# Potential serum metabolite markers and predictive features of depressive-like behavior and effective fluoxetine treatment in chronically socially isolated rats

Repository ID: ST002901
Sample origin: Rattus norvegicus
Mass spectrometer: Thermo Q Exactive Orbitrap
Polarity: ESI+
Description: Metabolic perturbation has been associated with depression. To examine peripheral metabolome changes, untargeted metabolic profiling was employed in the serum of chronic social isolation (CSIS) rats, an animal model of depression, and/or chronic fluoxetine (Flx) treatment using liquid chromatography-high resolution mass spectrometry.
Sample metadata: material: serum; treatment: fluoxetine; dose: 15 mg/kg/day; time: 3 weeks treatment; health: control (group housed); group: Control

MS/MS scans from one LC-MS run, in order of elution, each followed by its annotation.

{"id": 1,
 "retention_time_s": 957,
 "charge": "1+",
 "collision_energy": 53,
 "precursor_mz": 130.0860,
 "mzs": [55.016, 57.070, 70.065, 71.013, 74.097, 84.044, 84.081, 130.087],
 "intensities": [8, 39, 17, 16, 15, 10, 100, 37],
 "ann": ["", "C4H9+ loss of C2H3NO2", "C4H8N+ loss of C2H4O2", "C3H3O2+ loss of C3H9N", "C4H12N+ loss of C2O2", "C4H6NO+ loss of C2H6O", "C5H10N+ loss of CH2O2", "precursor"]}
ID: Likely formula C6H11NO2 ([M+H]+, ion C6H12NO2+). Likely class: Carboxylic acids and derivatives.
Candidates for C6H11NO2 [M+H]+, with the chance of each: Pipecolic acid, O=C(O)C1CCCCN1: 0.16; 2-iminohexanoic acid, CCCCC(=N)C(=O)O: 0.04; something else: 0.80

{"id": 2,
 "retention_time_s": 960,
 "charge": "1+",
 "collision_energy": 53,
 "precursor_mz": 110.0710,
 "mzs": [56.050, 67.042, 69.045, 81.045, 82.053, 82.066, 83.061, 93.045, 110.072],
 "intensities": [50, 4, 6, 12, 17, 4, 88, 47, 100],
 "ann": ["C3H6N+ loss of C2H2N2", "", "C3H5N2+ loss of C2H3N", "C4H5N2+ loss of CH3N", "", "", "C4H7N2+ loss of HCN", "C5H5N2+ loss of NH3", "precursor"]}
ID: The ion is C5H8N3+. May be an in-source fragment.

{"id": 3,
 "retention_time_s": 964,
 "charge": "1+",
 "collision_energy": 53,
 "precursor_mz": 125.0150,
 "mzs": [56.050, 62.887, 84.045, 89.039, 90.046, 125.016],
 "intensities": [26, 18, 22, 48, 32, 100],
 "ann": ["", "", "", "C7H5+ loss of HCl", "C7H6+•", "precursor"]}
ID: The ion is C7H6Cl+.

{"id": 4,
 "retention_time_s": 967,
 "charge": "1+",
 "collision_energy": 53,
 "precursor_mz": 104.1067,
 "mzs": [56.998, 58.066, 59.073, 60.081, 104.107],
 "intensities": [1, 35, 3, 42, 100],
 "ann": ["", "C3H8N+ dimethyliminium", "", "C3H10N+ protonated trimethylamine", "precursor"]}
ID: C5H14NO, seen as [M]+; assigned to Choline, C[N+](C)(C)CCO.
Candidates for C5H14NO [M]+, with the chance of each: Choline, C[N+](C)(C)CCO: 0.92; something else: 0.08

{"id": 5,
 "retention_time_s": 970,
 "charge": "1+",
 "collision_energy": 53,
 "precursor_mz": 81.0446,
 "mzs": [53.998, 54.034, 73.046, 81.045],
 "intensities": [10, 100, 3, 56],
 "ann": ["", "C3H4N+ loss of HCN", "", "precursor"]}
ID: Likely formula C4H4N2 ([M+H]+, ion C4H5N2+).
Candidates for C4H4N2 [M+H]+, with the chance of each: Pyrimidine, c1cncnc1: 0.30; Pyrazine, c1cnccn1: 0.28; Pyridazine, c1ccnnc1: 0.08; something else: 0.34
